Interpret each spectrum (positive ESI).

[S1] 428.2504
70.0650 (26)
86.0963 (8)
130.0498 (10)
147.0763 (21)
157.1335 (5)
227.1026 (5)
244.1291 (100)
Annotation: Ion C19H34N5O6+, likely [M+H]+ of C19H33N5O6; structure open. Estimated probability 1.00. tR 220 s.
Chance of each structure for C19H33N5O6 [M+H]+: CCC(C)C(NC(=O)C(C)N)C(=O)N1CCCC1C(=O)NC(CCC(N)=O)C(=O)O (in silico): 10% | CC(C)CC(NC(=O)C(C)N)C(=O)N1CCCC1C(=O)NC(CCC(N)=O)C(=O)O (in silico): 7% | none of these: 83%
Peaks: m/z 244.1291 C10H18N3O4+ | m/z 227.1026 C10H15N2O4+ | m/z 157.1335 C8H17N2O+ | m/z 147.0763 C5H11N2O3+ | m/z 130.0498 C5H8NO3+ | m/z 86.0963 C5H12N+ | m/z 70.0650 C4H8N+

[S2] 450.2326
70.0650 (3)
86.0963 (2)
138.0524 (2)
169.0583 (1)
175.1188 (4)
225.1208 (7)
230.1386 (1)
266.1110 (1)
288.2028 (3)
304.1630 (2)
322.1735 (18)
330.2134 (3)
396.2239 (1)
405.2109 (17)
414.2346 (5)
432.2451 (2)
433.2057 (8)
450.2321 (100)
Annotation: Ion C19H33N5NaO6+, likely [M+Na]+ of C19H33N5O6; structure open. Estimated probability 0.95. tR 221 s.
Chance of each structure for C19H33N5O6 [M+Na]+: CC(C)CC(NC(=O)C(C)N)C(=O)N1CCCC1C(=O)NC(CCC(N)=O)C(=O)O (in silico): 14% | CCC(C)C(NC(=O)C(C)N)C(=O)N1CCCC1C(=O)NC(CCC(N)=O)C(=O)O (in silico): 5% | none of these: 81%
Peaks: m/z 450.2321 C19H33N5NaO6+ (precursor) | m/z 433.2057 C19H30N4NaO6+ (NH3 lost) | m/z 414.2346 C18H32N5O6+ (CHNa lost) | m/z 405.2109 C18H30N4NaO5+ (CH3NO lost) | m/z 396.2239 C18H30N5O5+ (CH3NaO lost) | m/z 330.2134 C14H28N5O4+ | m/z 322.1735 C14H25N3NaO4+ | m/z 304.1630 C14H23N3NaO3+ | m/z 288.2028 C12H26N5O3+ | m/z 266.1110 C10H17N3NaO4+ | m/z 230.1386 C11H20NO4+ | m/z 225.1208 C9H18N2NaO3+ | m/z 175.1188 C6H15N4O2+ | m/z 169.0583 C5H10N2NaO3+ | m/z 138.0524 C5H9NNaO2+ | m/z 86.0963 C5H12N+ | m/z 70.0650 C4H8N+

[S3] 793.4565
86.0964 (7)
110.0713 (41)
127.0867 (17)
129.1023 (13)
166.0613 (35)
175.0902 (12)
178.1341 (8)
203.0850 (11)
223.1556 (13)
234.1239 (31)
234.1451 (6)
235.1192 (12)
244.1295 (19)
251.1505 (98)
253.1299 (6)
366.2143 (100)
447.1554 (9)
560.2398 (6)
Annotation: Ion C36H61N10O10+, likely [M+H]+ of C36H60N10O10; structure open. Estimated probability 0.97. tR 222 s.
Peaks: m/z 253.1299 C11H17N4O3+ | m/z 251.1505 C12H19N4O2+ | m/z 235.1192 C11H15N4O2+ | m/z 234.1239 C12H16N3O2+ | m/z 223.1556 C11H19N4O+ | m/z 203.0850 C16H11+ | m/z 178.1341 C10H16N3+ | m/z 166.0613 C7H8N3O2+ | m/z 129.1023 C6H13N2O+ | m/z 127.0867 C6H11N2O+ | m/z 110.0713 C5H8N3+ | m/z 86.0964 C5H12N+

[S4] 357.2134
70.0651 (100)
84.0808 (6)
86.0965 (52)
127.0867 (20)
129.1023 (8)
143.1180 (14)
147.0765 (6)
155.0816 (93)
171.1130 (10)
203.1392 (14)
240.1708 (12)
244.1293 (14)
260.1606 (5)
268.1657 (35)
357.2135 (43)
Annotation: Ion C16H29N4O5+, likely [M+H]+ of C16H28N4O5; structure open. Likely class: Polypeptides. Estimated probability 0.99. tR 223 s.
Chance of each structure for C16H28N4O5 [M+H]+: CCC(C)C(NC(=O)CNC(=O)C1CCCN1)C(=O)NC(C)C(=O)O (in silico): 8% | CC(C)CC(NC(=O)CNC(=O)C1CCCN1)C(=O)NC(C)C(=O)O (in silico): 3% | none of these: 89%
Peaks: m/z 357.2135 C16H29N4O5+ (precursor) | m/z 268.1657 C13H22N3O3+ (C3H7NO2 lost) | m/z 260.1606 C11H22N3O4+ (C5H7NO lost) | m/z 244.1293 C10H18N3O4+ | m/z 240.1708 C12H22N3O2+ | m/z 203.1392 C9H19N2O3+ | m/z 171.1130 C8H15N2O2+ | m/z 155.0816 C7H11N2O2+ | m/z 147.0765 C5H11N2O3+ | m/z 143.1180 C7H15N2O+ | m/z 129.1023 C6H13N2O+ | m/z 127.0867 C6H11N2O+ | m/z 86.0965 C5H12N+ | m/z 84.0808 C5H10N+ | m/z 70.0651 C4H8N+

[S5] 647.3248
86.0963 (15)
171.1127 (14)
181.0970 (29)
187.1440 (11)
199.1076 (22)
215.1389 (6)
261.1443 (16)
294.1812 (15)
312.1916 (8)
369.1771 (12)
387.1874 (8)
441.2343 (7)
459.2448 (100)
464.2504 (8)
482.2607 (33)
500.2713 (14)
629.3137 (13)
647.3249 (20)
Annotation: Ion C27H47N6O12+, likely [M+H]+ of C27H46N6O12; structure open. Estimated probability 0.96. tR 224 s.
Peaks: m/z 647.3249 C27H47N6O12+ (precursor) | m/z 629.3137 C27H45N6O11+ (H2O lost) | m/z 500.2713 C22H38N5O8+ | m/z 482.2607 C22H36N5O7+ | m/z 464.2504 C22H34N5O6+ | m/z 459.2448 C20H35N4O8+ | m/z 441.2343 C20H33N4O7+ | m/z 387.1874 C16H27N4O7+ | m/z 369.1771 C16H25N4O6+ | m/z 312.1916 C15H26N3O4+ | m/z 294.1812 C15H24N3O3+ | m/z 261.1443 C11H21N2O5+ | m/z 215.1389 C10H19N2O3+ | m/z 199.1076 C9H15N2O3+ | m/z 187.1440 C9H19N2O2+ | m/z 181.0970 C9H13N2O2+ | m/z 171.1127 C8H15N2O2+ | m/z 86.0963 C5H12N+

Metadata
Organism: Bifidobacterium longum
MS platform: Orbitrap Fusion Lumos
Preparation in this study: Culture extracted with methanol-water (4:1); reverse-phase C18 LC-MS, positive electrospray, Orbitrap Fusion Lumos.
Sample metadata: time: 8 hours; treatment: GR-7 (bile salt hydrolase inhibitor) with cholic acid and deoxycholic acid; extract: methanol-water (4:1); material: culture; method: C18 reverse phase, positive ESI, Orbitrap Fusion Lumos
Project: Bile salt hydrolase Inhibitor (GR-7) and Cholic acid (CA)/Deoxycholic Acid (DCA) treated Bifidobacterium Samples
